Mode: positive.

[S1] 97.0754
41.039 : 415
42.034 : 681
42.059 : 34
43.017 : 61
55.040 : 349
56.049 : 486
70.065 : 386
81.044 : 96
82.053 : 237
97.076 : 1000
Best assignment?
Ion formula C5H9N2+; adduct and structure open. Class: Azoles. Elutes at 2494 s.
Annotated peaks: 41.039 C3H5+; 42.034 C2H4N+; 56.049 C3H6N+; 70.065 C4H8N+; 81.044 C4H5N2+; 97.076 C5H9N2+ (precursor)

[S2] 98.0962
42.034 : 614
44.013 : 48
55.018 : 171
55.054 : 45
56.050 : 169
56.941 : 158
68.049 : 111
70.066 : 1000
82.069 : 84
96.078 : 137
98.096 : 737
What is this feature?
Ion formula C6H12N+; adduct and structure open. Elutes at 2569 s.
Possible structures (probability): 1-methylpiperidin-3-ol, CN1CCCC(O)C1 as [M+H-H2O]+, p=0.10; 1-methyl-1-azoniabicyclo[3.1.0]hexane, C[N+]12CCCC1C2 as [M]+, p=0.05; 1-ethyl-3,4-dihydro-2H-pyrrol-1-ium, CC[N+]1=CCCC1 as [M]+, p=0.03; none of these, p=0.82
Annotated peaks: 42.034 C2H4N+; 55.054 C4H7+; 56.050 C3H6N+; 68.049 C4H6N+; 70.066 C4H8N+; 98.096 C6H12N+ (precursor)

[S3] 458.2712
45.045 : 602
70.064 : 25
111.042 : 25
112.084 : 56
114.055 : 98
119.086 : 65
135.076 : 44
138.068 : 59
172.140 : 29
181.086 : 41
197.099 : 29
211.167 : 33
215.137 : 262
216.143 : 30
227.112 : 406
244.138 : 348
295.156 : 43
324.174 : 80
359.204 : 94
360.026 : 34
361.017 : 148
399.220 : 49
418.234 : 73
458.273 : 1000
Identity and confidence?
Ion C19H36N7O6+, likely [M+H]+ of C19H35N7O6; structure open. Class: Polypeptides. Elutes at 2570 s.
Possible structures for C19H35N7O6 [M+H]+ (probability): CC(C)C(NC(=O)C1CCCN1C(=O)C(CCCNC(=N)N)NC(=O)C(N)CO)C(=O)O (in silico), p=0.16; none of these, p=0.84
Annotated peaks: 70.064 C4H8N+; 114.055 C5H8NO2+; 119.086 C9H11+; 135.076 C4H11N2O3+; 181.086 C10H13O3+; 211.167 C9H19N6+; 295.156 C17H19N4O+; 359.204 C14H27N6O5+; 399.220 C18H31N4O6+; 458.273 C19H36N7O6+ (precursor)

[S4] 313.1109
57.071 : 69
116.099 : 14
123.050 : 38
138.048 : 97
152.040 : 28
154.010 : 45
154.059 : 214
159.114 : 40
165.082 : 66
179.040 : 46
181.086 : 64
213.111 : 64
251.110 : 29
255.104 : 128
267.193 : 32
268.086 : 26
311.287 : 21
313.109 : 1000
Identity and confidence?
Not annotated. Elutes at 2588 s.

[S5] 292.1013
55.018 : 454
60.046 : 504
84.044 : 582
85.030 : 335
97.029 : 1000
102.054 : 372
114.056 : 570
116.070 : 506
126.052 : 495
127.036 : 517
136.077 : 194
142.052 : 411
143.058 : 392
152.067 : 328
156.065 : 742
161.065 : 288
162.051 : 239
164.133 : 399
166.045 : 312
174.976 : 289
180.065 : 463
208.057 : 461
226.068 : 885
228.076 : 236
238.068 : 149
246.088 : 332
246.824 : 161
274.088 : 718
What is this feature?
Ion formula C11H18NO8+; adduct and structure open. Elutes at 2629 s.
Annotated peaks: 55.018 C3H3O+; 60.046 C2H6NO+; 84.044 C4H6NO+; 97.029 C5H5O2+; 102.054 C4H8NO2+; 114.056 C5H8NO2+; 116.070 C5H10NO2+; 156.065 C7H10NO3+; 180.065 C9H10NO3+

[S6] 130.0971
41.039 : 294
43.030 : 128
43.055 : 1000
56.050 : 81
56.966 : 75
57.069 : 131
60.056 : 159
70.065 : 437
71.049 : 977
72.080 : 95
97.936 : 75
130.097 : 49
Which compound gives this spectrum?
Ion C5H12N3O+, likely [M+H]+ of C5H11N3O; structure open. Elutes at 2675 s.
Possible structures (probability): 4-guanidinobutanal, N=C(N)NCCCC=O as [M+H]+, p=0.34; 1-(diaminomethylidene)pyrrolidin-1-ium-2-ol, NC(N)=[N+]1CCCC1O as [M+H]+, p=0.11; none of these, p=0.55
Annotated peaks: 41.039 C3H5+; 43.055 C3H7+; 56.050 C3H6N+; 57.069 C4H9+; 70.065 C4H8N+; 71.049 C4H7O+; 72.080 C4H10N+; 130.097 C5H12N3O+ (precursor)

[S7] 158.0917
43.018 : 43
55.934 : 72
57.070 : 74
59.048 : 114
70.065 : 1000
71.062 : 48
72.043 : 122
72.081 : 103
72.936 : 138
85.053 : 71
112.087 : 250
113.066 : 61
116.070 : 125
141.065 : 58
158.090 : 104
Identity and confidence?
Ion C6H12N3O2+, likely [M+H]+ of C6H11N3O2; structure open. Class: Carboxylic acids and derivatives. Elutes at 2683 s.
Annotated peaks: 43.018 C2H3O+; 57.070 C4H9+; 70.065 C4H8N+; 72.043 C3H6NO+; 72.081 C4H10N+; 112.087 C5H10N3+; 116.070 C5H10NO2+; 141.065 C6H9N2O2+

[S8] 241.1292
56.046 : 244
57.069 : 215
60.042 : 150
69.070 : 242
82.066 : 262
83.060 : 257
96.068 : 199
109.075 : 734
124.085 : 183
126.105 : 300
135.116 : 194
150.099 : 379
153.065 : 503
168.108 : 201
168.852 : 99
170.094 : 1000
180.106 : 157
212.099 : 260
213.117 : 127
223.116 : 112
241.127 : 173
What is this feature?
Anserine, Cn1cncc1CC(NC(=O)CCN)C(=O)O or a close isomer (C10H16N4O3, [M+H]+). Class: Peptidomimetics. Elutes at 2815 s.
Possible structures for C10H16N4O3 [M+H]+ (probability): Anserine, Cn1cncc1CC(NC(=O)CCN)C(=O)O, p=0.39; Balenine, Cn1cnc(CC(NC(=O)CCN)C(=O)O)c1, p=0.15; none of these, p=0.46
Annotated peaks: 57.069 C4H9+; 69.070 C5H9+; 82.066 C5H8N+; 83.060 C4H7N2+; 109.075 C6H9N2+; 153.065 C7H9N2O2+; 241.127 C10H17N4O3+ (precursor)

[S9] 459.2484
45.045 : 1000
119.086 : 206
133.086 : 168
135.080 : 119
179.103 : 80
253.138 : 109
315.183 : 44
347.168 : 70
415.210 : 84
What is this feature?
No annotation. Elutes at 2902 s.

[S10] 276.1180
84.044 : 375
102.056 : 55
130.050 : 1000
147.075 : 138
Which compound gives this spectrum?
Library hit: gamma-Glutamylglutamine; C10H17N3O6; [M+H]+; NC(=O)CCC(NC(=O)CCC(N)C(=O)O)C(=O)O. The spectrum does not separate it from Glu-Gln (NC(=O)CCC(NC(=O)C(N)CCC(=O)O)C(=O)O). Belongs to Carboxylic acids and derivatives. Elutes at 3127 s.
Annotated peaks: 84.044 C4H6NO+; 130.050 C5H8NO3+

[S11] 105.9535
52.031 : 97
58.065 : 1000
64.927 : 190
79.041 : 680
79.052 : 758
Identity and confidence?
No annotation. Elutes at 3258 s.

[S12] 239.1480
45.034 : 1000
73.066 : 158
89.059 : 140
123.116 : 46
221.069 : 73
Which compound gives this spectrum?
Ion C10H23O6+, likely [M+H]+ of C10H22O6; structure open. Class: Organooxygen compounds. Elutes at 3278 s.
Possible structures for C10H22O6 [M+H]+ (probability): pentaethylene glycol, OCCOCCOCCOCCOCCO, p=0.30; none of these, p=0.70
Annotated peaks: 45.034 C2H5O+; 89.059 C4H9O2+; 123.116 C9H15+

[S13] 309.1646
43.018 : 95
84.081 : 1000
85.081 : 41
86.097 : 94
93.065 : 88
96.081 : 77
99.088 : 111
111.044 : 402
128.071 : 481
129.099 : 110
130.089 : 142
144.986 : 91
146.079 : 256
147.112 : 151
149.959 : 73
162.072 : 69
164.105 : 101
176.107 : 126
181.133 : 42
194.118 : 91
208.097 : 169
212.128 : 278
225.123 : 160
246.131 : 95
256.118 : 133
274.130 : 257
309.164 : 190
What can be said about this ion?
Ion C12H25N2O7+, likely [M+H]+ of C12H24N2O7; structure open. Elutes at 3348 s.
Possible structures for C12H24N2O7 [M+H]+ (probability): fructosyl-lysine, NC(CCCCNCC(=O)C(O)C(O)C(O)CO)C(=O)O, p=0.27; NCCCCC(NCC1(O)OC(CO)C(O)C1O)C(=O)O, p=0.06; NC(CCCCNC1(CO)OC(CO)C(O)C1O)C(=O)O, p=0.04; NC(CCCCNCC1(O)OCC(O)C(O)C1O)C(=O)O, p=0.04; NCCCCC(NCC(=O)C(O)C(O)C(O)CO)C(=O)O, p=0.03; none of these, p=0.56
Annotated peaks: 43.018 C2H3O+; 84.081 C5H10N+; 86.097 C5H12N+; 93.065 C2H9N2O2+; 96.081 C6H10N+; 111.044 C6H7O2+; 128.071 C6H10NO2+; 147.112 C6H15N2O2+; 164.105 C10H14NO+; 176.107 C11H14NO+; 181.133 C10H17N2O+; 194.118 C11H16NO2+; 208.097 C11H14NO3+; 212.128 C11H18NO3+; 225.123 C11H17N2O3+; 256.118 C12H18NO5+; 274.130 C12H20NO6+; 309.164 C12H25N2O7+ (precursor)

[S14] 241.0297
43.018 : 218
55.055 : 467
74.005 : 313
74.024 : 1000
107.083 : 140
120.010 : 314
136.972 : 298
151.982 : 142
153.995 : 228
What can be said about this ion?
Best structure, with high confidence: Cystine, NC(CSSCC(N)C(=O)O)C(=O)O (C6H12N2O4S2, [M+H]+). Class: Carboxylic acids and derivatives. Elutes at 3453 s.
Possible structures for C6H12N2O4S2 [M+H]+ (probability): Cystine, NC(CSSCC(N)C(=O)O)C(=O)O, p=0.91; none of these, p=0.09
Annotated peaks: 43.018 C2H3O+; 55.055 C4H7+; 74.005 C2H4NS+; 74.024 C2H4NO2+; 120.010 C3H6NO2S+; 136.972 C3H5O2S2+; 153.995 C6H4NO2S+

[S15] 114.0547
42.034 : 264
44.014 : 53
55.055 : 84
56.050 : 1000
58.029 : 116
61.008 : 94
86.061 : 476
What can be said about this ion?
Ion formula C5H8NO2+; adduct and structure open. May be an in-source fragment. Elutes at 3466 s.
Annotated peaks: 42.034 C2H4N+; 44.014 CH2NO+; 55.055 C4H7+; 56.050 C3H6N+; 58.029 C2H4NO+; 86.061 C4H8NO+

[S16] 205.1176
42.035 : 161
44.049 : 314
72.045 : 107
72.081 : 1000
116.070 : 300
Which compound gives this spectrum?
Ion C8H17N2O4+, likely [M+H]+ of C8H16N2O4; structure open. Class: Carboxylic acids and derivatives. Elutes at 3471 s.
Annotated peaks: 44.049 C2H6N+; 72.045 C3H6NO+; 72.081 C4H10N+; 116.070 C5H10NO2+

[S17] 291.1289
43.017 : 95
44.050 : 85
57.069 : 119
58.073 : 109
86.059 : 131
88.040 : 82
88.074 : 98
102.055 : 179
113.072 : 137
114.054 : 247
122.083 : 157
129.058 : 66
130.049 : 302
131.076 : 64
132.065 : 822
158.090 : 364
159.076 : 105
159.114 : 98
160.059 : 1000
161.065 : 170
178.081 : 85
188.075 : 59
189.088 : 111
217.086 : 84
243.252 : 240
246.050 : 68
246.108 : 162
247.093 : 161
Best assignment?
Ion C10H19N4O6+, likely [M+H]+ of C10H18N4O6; structure open. Class: Carboxylic acids and derivatives. Elutes at 3483 s.
Possible structures for C10H18N4O6 [M+H]+ (probability): NC(=O)CN(CCN(CC(=O)O)CC(=O)O)CC(N)=O, p=0.48; NC(=O)CN(CCN(CC(N)=O)CC(=O)O)CC(=O)O, p=0.15; NC(=O)CN(CCN(CNC=O)CC(=O)O)COC=O, p=0.04; none of these, p=0.33
Annotated peaks: 43.017 C2H3O+; 44.050 C2H6N+; 57.069 C4H9+; 86.059 C4H8NO+; 88.040 C3H6NO2+; 102.055 C4H8NO2+; 113.072 C5H9N2O+; 114.054 C5H8NO2+; 122.083 C7H10N2+•; 130.049 C5H8NO3+; 132.065 C5H10NO3+; 159.076 C6H11N2O3+; 178.081 C5H12N3O4+; 246.108 C9H16N3O5+; 247.093 C9H15N2O6+

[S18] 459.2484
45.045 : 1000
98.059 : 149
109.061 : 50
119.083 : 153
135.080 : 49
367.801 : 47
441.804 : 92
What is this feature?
Unknown. Elutes at 3514 s.

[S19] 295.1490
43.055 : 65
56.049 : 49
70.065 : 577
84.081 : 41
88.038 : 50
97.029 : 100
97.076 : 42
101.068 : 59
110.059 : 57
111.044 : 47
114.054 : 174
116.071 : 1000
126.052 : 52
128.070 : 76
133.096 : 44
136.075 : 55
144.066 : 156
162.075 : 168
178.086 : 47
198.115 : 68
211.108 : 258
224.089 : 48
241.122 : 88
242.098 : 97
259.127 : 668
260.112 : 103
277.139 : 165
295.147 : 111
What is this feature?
Ion C11H23N2O7+, likely [M+H]+ of C11H22N2O7; structure open. Class: Carboxylic acids and derivatives. Elutes at 3555 s.
Possible structures for C11H22N2O7 [M+H]+ (probability): NCCCC(NCC(=O)C(O)C(O)C(O)CO)C(=O)O, p=0.15; NC(CCCNCC(=O)C(O)C(O)C(O)CO)C(=O)O (in silico), p=0.12; NC(CCCNCC1(O)OCC(O)C(O)C1O)C(=O)O, p=0.04; none of these, p=0.69
Annotated peaks: 43.055 C3H7+; 56.049 C3H6N+; 70.065 C4H8N+; 84.081 C5H10N+; 97.029 C5H5O2+; 97.076 C5H9N2+; 110.059 C6H8NO+; 111.044 C6H7O2+; 114.054 C5H8NO2+; 116.071 C5H10NO2+; 128.070 C6H10NO2+; 133.096 C5H13N2O2+; 136.075 C8H10NO+; 144.066 C6H10NO3+; 162.075 C6H12NO4+; 178.086 C10H12NO2+; 211.108 C10H15N2O3+; 259.127 C11H19N2O5+; 260.112 C11H18NO6+; 277.139 C11H21N2O6+; 295.147 C11H23N2O7+ (precursor)

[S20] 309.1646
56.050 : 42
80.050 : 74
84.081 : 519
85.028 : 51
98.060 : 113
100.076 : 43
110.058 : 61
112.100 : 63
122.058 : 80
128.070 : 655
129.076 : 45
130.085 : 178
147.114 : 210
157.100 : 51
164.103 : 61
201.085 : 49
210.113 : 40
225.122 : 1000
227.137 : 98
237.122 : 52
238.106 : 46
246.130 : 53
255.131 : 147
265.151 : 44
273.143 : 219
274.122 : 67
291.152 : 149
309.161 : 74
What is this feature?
[M+H]+ of C12H24N2O7. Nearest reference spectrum fructosyl-lysine, OC(C(O)CO)C(O)C(=O)CNCCCCC(N)C(=O)O; the fit is partial, so an isomer is as likely. Class: Organic acids and derivatives / Carboxylic acids and derivatives. Elutes at 3564 s.
Annotated peaks: 80.050 C5H6N+; 84.081 C5H10N+; 85.028 C4H5O2+; 98.060 C5H8NO+; 128.070 C6H10NO2+; 130.085 C6H12NO2+; 147.114 C6H15N2O2+; 225.122 C11H17N2O3+; 237.122 C12H17N2O3+; 273.143 C12H21N2O5+

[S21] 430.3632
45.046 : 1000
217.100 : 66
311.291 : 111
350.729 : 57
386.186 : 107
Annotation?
No annotation. Elutes at 3571 s.

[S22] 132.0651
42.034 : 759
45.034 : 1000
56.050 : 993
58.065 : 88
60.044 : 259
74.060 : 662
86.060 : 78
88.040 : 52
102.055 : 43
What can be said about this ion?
Ion formula C5H10NO3+; adduct and structure open. Elutes at 3573 s.
Annotated peaks: 42.034 C2H4N+; 45.034 C2H5O+; 56.050 C3H6N+; 58.065 C3H8N+; 60.044 C2H6NO+; 74.060 C3H8NO+; 86.060 C4H8NO+; 88.040 C3H6NO2+; 102.055 C4H8NO2+

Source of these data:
Organism: Homo sapiens
Mass spectrometer: 6545 Q-TOF LC/MS
Study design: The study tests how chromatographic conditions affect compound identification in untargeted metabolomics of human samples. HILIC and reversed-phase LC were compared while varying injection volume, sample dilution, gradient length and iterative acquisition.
Sample metadata: dose: 5 uL injection
Project: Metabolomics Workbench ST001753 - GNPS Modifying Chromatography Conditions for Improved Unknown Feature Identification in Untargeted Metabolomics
Tags: GNPS
Repository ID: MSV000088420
